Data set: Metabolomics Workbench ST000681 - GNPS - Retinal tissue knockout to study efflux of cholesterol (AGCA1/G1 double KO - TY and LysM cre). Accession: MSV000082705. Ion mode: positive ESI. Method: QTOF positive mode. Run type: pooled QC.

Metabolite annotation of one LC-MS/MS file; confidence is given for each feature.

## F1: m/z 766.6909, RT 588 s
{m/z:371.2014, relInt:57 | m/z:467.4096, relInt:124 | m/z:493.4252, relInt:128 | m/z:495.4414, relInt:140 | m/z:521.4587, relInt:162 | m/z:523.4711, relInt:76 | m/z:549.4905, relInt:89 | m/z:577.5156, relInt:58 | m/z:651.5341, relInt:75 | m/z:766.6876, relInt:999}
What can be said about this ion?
Composition C47H92NO6+; not identified further.
Assigned peaks: 766.6876 precursor | 577.5156 C37H69O4+ (C10H23NO2 lost) | 549.4905 C35H65O4+ | 523.4711 C33H63O4+ | 521.4587 C33H61O4+ | 495.4414 C31H59O4+ | 493.4252 C31H57O4+ | 467.4096 C29H55O4+

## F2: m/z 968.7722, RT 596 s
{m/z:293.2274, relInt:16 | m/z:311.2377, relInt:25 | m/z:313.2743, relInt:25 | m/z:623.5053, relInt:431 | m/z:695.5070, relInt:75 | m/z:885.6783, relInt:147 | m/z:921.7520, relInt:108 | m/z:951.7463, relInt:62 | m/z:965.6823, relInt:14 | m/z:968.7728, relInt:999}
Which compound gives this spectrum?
Composition C63H102NO6+; not identified further. Likely class: Glycerolipids.
Assigned peaks: 968.7728 precursor | 951.7463 C63H99O6+ (NH3 lost) | 695.5070 C47H67O4+ | 623.5053 C41H67O4+ | 313.2743 C19H37O3+ | 311.2377 C22H31O+

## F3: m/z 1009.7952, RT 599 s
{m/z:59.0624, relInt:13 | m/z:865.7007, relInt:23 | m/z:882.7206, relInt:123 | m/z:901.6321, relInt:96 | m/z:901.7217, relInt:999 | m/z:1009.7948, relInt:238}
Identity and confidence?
Composition C65H105N2O6+; not identified further. This ion alone may not settle the call.
Assigned peaks: 1009.7948 precursor | 901.7217 C59H97O6+ (C6H8N2 lost)

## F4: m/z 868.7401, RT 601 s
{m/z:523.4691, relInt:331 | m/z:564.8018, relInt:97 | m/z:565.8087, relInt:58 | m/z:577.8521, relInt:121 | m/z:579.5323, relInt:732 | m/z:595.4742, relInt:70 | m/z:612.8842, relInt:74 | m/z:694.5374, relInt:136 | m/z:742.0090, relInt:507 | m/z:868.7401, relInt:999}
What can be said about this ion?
Level 3: TG 52:6 | C55H94O6 | [M+NH4]+.
Assigned peaks: 868.7401 precursor | 595.4742 C39H63O4+ | 579.5323 C37H71O4+ | 523.4691 C33H63O4+

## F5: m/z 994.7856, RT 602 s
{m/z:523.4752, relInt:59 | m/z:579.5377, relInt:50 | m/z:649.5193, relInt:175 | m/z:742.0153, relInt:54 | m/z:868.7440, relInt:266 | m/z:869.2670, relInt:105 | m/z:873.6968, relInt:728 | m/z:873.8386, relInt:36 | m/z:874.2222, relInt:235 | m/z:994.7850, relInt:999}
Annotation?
triacylglycerol; TG 62:13; C65H100O6; [M+NH4]+.
Assigned peaks: 994.7850 precursor | 873.6968 C57H93O6+ (C8H11N lost) | 649.5193 C43H69O4+

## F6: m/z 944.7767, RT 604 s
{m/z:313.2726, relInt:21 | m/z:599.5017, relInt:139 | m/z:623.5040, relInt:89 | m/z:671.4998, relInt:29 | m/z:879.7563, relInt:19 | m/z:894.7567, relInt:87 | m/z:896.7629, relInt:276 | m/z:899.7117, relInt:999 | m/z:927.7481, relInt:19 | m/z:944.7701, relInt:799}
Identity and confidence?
C61H102NO6+; most likely C61H98O6 as [M+NH4]+. No structure assigned. Likely class: Glycerolipids.
Assigned peaks: 944.7701 precursor | 899.7117 C59H95O6+ (C2H7N lost) | 894.7567 C57H100NO6+ (C4H2 lost) | 623.5040 C41H67O4+ | 599.5017 C39H67O4+

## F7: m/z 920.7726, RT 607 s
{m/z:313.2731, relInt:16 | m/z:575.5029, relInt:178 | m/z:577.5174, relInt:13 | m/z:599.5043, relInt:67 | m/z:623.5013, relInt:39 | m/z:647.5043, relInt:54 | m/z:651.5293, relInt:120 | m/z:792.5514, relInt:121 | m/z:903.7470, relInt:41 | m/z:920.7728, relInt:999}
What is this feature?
Lipid: TG 56:8 (C59H98O6, [M+NH4]+).
Assigned peaks: 920.7728 precursor | 903.7470 C59H99O6+ (NH3 lost) | 651.5293 C43H71O4+ | 647.5043 C43H67O4+ | 623.5013 C41H67O4+ | 599.5043 C39H67O4+ | 577.5174 C37H69O4+ | 575.5029 C37H67O4+ | 313.2731 C19H37O3+

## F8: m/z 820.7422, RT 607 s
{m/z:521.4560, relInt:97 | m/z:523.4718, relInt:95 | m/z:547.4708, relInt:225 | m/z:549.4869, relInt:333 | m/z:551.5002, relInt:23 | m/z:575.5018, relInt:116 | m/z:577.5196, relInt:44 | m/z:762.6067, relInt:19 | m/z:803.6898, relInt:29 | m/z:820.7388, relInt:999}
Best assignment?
[M+NH4]+ of TG 48:2, C51H94O6 (rule-based lipid annotation).
Assigned peaks: 820.7388 precursor | 577.5196 C37H69O4+ | 575.5018 C37H67O4+ | 551.5002 C35H67O4+ | 549.4869 C35H65O4+ | 547.4708 C35H63O4+ | 523.4718 C33H63O4+ | 521.4560 C33H61O4+

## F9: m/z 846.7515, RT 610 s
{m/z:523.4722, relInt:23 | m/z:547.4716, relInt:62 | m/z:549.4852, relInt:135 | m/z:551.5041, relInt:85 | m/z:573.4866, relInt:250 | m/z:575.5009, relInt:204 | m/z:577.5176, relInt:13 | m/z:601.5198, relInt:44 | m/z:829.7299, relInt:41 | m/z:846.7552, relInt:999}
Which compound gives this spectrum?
Lipid: TG 50:3 (C53H96O6, [M+NH4]+).
Assigned peaks: 846.7552 precursor | 829.7299 C53H97O6+ (NH3 lost) | 601.5198 C39H69O4+ | 577.5176 C37H69O4+ | 575.5009 C37H67O4+ | 573.4866 C37H65O4+ | 551.5041 C35H67O4+ | 549.4852 C35H65O4+ | 547.4716 C35H63O4+ | 523.4722 C33H63O4+

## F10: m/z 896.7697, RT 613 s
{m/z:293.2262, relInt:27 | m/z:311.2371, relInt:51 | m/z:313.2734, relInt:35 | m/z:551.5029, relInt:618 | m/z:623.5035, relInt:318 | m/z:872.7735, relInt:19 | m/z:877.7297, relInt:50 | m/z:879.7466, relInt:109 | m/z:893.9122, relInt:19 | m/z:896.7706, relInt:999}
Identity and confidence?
Lipid: TG 54:6 (C57H98O6, [M+NH4]+).
Assigned peaks: 896.7706 precursor | 879.7466 C57H99O6+ (NH3 lost) | 623.5035 C41H67O4+ | 551.5029 C35H67O4+ | 313.2734 C19H37O3+ | 311.2371 C22H31O+ | 293.2262 C22H29+

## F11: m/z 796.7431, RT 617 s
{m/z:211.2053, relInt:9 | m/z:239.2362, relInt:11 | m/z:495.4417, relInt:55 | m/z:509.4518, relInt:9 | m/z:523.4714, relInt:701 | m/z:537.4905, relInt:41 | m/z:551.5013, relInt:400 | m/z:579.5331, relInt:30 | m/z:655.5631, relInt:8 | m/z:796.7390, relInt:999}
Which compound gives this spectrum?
triacylglycerol; TG 46:0; C49H94O6; [M+NH4]+.
Assigned peaks: 796.7390 precursor | 579.5331 C37H71O4+ | 551.5013 C35H67O4+ | 537.4905 C34H65O4+ | 523.4714 C33H63O4+ | 495.4417 C31H59O4+

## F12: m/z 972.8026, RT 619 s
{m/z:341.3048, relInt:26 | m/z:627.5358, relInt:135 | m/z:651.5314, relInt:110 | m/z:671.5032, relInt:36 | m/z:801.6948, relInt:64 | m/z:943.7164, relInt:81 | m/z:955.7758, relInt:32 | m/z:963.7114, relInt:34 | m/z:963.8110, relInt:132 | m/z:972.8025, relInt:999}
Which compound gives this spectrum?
[M+NH4]+ of TG 60:10, C63H102O6 (rule-based lipid annotation).
Assigned peaks: 972.8025 precursor | 955.7758 C63H103O6+ (NH3 lost) | 801.6948 C51H93O6+ (C12H13N lost) | 671.5032 C45H67O4+ | 651.5314 C43H71O4+ | 627.5358 C41H71O4+ | 341.3048 C21H41O3+

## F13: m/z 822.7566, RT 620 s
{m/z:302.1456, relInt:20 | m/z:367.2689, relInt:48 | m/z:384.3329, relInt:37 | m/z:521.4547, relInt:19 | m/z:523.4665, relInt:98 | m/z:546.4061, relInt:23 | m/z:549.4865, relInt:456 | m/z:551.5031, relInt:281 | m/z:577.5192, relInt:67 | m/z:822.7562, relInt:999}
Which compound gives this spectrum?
Lipid: TG 48:1 (C51H96O6, [M+NH4]+). Only the total of carbons and double bonds is known.
Assigned peaks: 822.7562 precursor | 577.5192 C37H69O4+ | 551.5031 C35H67O4+ | 549.4865 C35H65O4+ | 521.4547 C33H61O4+

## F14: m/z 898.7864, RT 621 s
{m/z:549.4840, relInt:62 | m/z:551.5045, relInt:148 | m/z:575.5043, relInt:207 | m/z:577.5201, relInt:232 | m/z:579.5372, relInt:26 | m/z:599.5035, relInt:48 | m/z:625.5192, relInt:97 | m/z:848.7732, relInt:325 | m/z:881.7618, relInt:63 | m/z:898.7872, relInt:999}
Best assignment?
Composition C57H104NO6+; not identified further.
Assigned peaks: 898.7872 precursor | 881.7618 C57H101O6+ (NH3 lost) | 848.7732 C53H102NO6+ (C4H2 lost) | 625.5192 C41H69O4+ | 599.5035 C39H67O4+ | 577.5201 C37H69O4+ | 575.5043 C37H67O4+ | 551.5045 C35H67O4+ | 549.4840 C35H65O4+

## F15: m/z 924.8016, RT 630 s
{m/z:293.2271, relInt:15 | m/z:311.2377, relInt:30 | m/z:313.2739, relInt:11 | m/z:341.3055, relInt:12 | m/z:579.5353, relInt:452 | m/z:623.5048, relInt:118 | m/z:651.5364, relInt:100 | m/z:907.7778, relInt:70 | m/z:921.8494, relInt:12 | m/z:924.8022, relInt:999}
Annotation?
[M+NH4]+ of TG 56:6, C59H102O6 (rule-based lipid annotation).
Assigned peaks: 924.8022 precursor | 907.7778 C59H103O6+ (NH3 lost) | 651.5364 C43H71O4+ | 623.5048 C41H67O4+ | 579.5353 C37H71O4+ | 311.2377 C22H31O+

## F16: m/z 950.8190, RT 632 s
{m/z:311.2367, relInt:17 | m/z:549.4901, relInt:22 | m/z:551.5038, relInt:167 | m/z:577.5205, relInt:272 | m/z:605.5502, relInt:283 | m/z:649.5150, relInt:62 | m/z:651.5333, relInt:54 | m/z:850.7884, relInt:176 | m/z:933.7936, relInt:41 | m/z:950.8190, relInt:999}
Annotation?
Composition C61H108NO6+; not identified further. Likely class: Glycerolipids.
Assigned peaks: 950.8190 precursor | 933.7936 C61H105O6+ (NH3 lost) | 850.7884 C53H104NO6+ (C8H4 lost) | 651.5333 C43H71O4+ | 649.5150 C43H69O4+ | 605.5502 C39H73O4+ | 577.5205 C37H69O4+ | 551.5038 C35H67O4+ | 311.2367 C22H31O+

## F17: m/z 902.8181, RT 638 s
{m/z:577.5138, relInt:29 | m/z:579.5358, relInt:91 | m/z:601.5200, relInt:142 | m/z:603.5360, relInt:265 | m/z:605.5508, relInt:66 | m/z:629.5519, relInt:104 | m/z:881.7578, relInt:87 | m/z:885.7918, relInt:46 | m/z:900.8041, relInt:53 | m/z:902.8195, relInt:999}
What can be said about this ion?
Lipid: TG 54:3 (C57H104O6, [M+NH4]+).
Assigned peaks: 902.8195 precursor | 885.7918 C57H105O6+ (NH3 lost) | 629.5519 C41H73O4+ | 605.5508 C39H73O4+ | 603.5360 C39H71O4+ | 601.5200 C39H69O4+ | 579.5358 C37H71O4+ | 577.5138 C37H69O4+

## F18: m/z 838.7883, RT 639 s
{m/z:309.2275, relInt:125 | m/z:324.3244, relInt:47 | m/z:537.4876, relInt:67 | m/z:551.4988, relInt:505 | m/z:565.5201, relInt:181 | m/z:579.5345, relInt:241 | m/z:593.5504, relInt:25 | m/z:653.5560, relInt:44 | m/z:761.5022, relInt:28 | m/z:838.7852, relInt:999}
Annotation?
Level 3: TG 49:0 | C52H100O6 | [M+NH4]+.
Assigned peaks: 838.7852 precursor | 593.5504 C38H73O4+ | 579.5345 C37H71O4+ | 565.5201 C36H69O4+ | 551.4988 C35H67O4+ | 537.4876 C34H65O4+ | 324.3244 C21H42NO+ | 309.2275 C15H33O6+

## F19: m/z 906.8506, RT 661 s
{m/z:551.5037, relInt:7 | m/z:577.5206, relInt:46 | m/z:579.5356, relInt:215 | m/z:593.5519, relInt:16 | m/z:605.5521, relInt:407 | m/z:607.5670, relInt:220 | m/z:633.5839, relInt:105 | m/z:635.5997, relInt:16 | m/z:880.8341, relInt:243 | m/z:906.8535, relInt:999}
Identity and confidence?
Composition C57H112NO6+; not identified further. Likely class: Glycerolipids.
Assigned peaks: 906.8535 precursor | 880.8341 C55H110NO6+ (C2H2 lost) | 633.5839 C41H77O4+ | 607.5670 C39H75O4+ | 605.5521 C39H73O4+ | 579.5356 C37H71O4+ | 577.5206 C37H69O4+

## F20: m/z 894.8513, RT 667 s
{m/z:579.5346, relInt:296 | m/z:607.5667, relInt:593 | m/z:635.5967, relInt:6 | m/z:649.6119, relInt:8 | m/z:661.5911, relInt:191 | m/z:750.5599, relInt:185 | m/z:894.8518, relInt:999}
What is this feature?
[M+NH4]+ of TG 53:0, C56H108O6 (rule-based lipid annotation).
Assigned peaks: 894.8518 precursor | 607.5667 C39H75O4+ | 579.5346 C37H71O4+
